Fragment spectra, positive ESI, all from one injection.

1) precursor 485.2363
strong (>30%): 485.2369 [C22H38NaO10+ precursor] 323.1831 [C16H28NaO5+]
medium (5-30%): 329.1213 [C13H22NaO8+] 167.0682 [C7H12NaO3+]
weak (<5%): 278.1475 185.0426 123.1172 81.0699
Call: Ion C22H38NaO10+, likely [M+Na]+ of C22H38O10; structure open. Likely class: Fatty Acyls. Estimated probability 0.94. RT = 9.3 min

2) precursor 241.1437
strong (>30%): 241.1436 [C13H21O4+ precursor] 223.1332 [C13H19O3+ (H2O lost)] 205.1227 [C13H17O2+ (2 H2O lost)] 187.1120 [C13H15O+ (3 H2O lost)] 177.1276 [C12H17O+ (CH2O2 + H2O lost)] 169.1014 [C13H13+ (H8O4 lost)] 159.1171 [C12H15+ (CH6O4 lost)] 145.1013 [C11H13+ (C2H8O4 lost)] 121.0649 [C8H9O+] 107.0493 [C7H7O+] 93.0700 [C7H9+] 81.0701 [C6H9+] 79.0545 [C6H7+]
medium (5-30%): 135.1169 [C10H15+] 131.0857 [C10H11+] 97.0649 95.0856 [C7H11+] 91.0543 [C7H7+]
Call: Level 3: related to the [M+H]+ ion of Isolactarorufin, CC1(C)CC2C(C1)C(C)(O)C13CC1(COC3=O)C2O, with -C2H2 (-26.0157 Da). 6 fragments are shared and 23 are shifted. Formula C13H20O4, [M+H]+. Treat the relationship as a lead only. RT = 9.2 min

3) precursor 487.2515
strong (>30%): 487.2527 [C22H40NaO10+ precursor] 325.1988 [C16H30NaO5+]
medium (5-30%): 163.0392 [C9H7O3+] 135.0807 [C9H11O+]
weak (<5%): 469.2415 447.3481 307.1874 212.1102 181.0855 163.0752 145.0288 135.0442 127.0394 107.0857 91.0540 86.0966 85.0284 81.0697
Call: Ion C22H40NaO10+, likely [M+Na]+ of C22H40O10; structure open. Estimated probability 0.96. RT = 9.1 min

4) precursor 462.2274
strong (>30%): 308.0908 [C10H18N3O6S+ from *NC(CCC(=O)NC(CS)C(=O)NCC(=O)O)C(=O)O] 179.0487 162.0222 [C5H8NO3S+ from *C(CS)C(=O)NCC(=O)O] 81.0701 [C6H9+] 76.0219 [C2H6NS+]
medium (5-30%): 447.3488 233.0596 144.0118 [C5H6NO2S+] 142.0326 [C6H8NOS+] 130.0502 [C5H8NO3+] 116.0709 116.0166 [C4H6NOS+] 109.1015 [C8H13+] 107.0856 [C8H11+] 95.0856 [C7H11+] 84.0446 [C4H6NO+] 79.0546 [C6H7+] 70.0656
Call: Level 2: C20H35N3O7S | [M+H]+ | CCCCCCCCCC(=O)NC(CCC(=O)NC(CS)C(=O)NCC(=O)O)C(=O)O. RT = 9.1 min

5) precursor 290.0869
strong (>30%): 84.0446 [C4H6NO+]
medium (5-30%): 290.0873 [C11H16NO8+ precursor] 189.0397 [C7H9O6+] 168.0658 [C8H10NO3+] 129.0183 [C5H5O4+] 126.0551 [C6H8NO2+] 103.0391 [C4H7O3+] 87.0078 [C3H3O3+] 85.0286 [C4H5O2+]
weak (<5%): 272.0766 [C11H14NO7+ (H2O lost)] 204.0876 186.0764 [C8H12NO4+] 169.0863 147.0290 [C5H7O5+] 127.0392 105.0184 [C3H5O4+] 81.0339 73.0288
Call: Composition C11H16NO8+; not identified further. Estimated probability 0.98. RT = 9.3 min

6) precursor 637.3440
strong (>30%): 295.2266 [C18H31O3+] 277.2162 [C18H29O2+]
medium (5-30%): 447.3472 [C28H47O4+] 313.2371 [C18H33O4+] 279.2313 [C18H31O2+] 163.1120 [C11H15O+] 163.0390 [C9H7O3+] 161.1330 [C12H17+] 151.1120 [C10H15O+] 141.1276 [C9H17O+] 127.0392 [C6H7O3+] 107.0855 [C8H11+] 99.0806 [C6H11O+] 97.0285 [C5H5O2+] 95.0857 [C7H11+] 85.0286 [C4H5O2+] 81.0702 [C6H9+] 71.0859 [C5H11+]
Call: Composition C30H53O14+; not identified further. Estimated probability 0.95. RT = 9.1 min

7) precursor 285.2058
strong (>30%): 229.1440 [C12H21O4+ (C4H8 lost)] 165.1278 [C11H17O+] 147.1170 [C11H15+] 121.1014 [C9H13+] 119.0857 [C9H11+] 107.0856 [C8H11+] 105.0700 [C8H9+] 91.0543 [C7H7+] 81.0701 [C6H9+]
medium (5-30%): 203.1797 [C15H23+ (CH6O4 lost)] 175.1121 157.1016 133.1013 [C10H13+] 123.1169 [C9H15+] 99.0805 [C6H11O+] 95.0856 [C7H11+] 93.0700 [C7H9+] 79.0545 [C6H7+]
Call: Ion formula probably C16H29O4+. Estimated probability 0.80. RT = 9.3 min

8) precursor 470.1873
strong (>30%): 159.1019 [C8H15O3+] 145.0861 [C7H13O3+] 85.0286 [C4H5O2+]
medium (5-30%): 447.3469 205.1075 [C9H17O5+] 159.0291 [C6H7O5+] 145.0500 [C6H9O4+] 141.0911 [C8H13O2+] 127.0391 [C6H7O3+] 109.0286 [C6H5O2+] 105.0184 [C3H5O4+] 99.0442 [C5H7O2+] 97.0286 [C5H5O2+] 87.0079 [C3H3O3+] 85.0650 [C5H9O+] 81.0338 [C5H5O+]
weak (<5%): 231.0506 [C9H11O7+] 127.0755 [C7H11O2+]
Call: Composition C18H32NO13+; not identified further. Estimated probability 0.99. RT = 9.2 min

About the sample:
Source given for the study: Solanum lycopersicum
Mass spectrometer: Q Exactive
Extract: methanol-water (1:1)
Method: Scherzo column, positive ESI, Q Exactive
Dataset: Tomato Endophyte Positive Mode
Tags: Tomato, Endophyte
Accession: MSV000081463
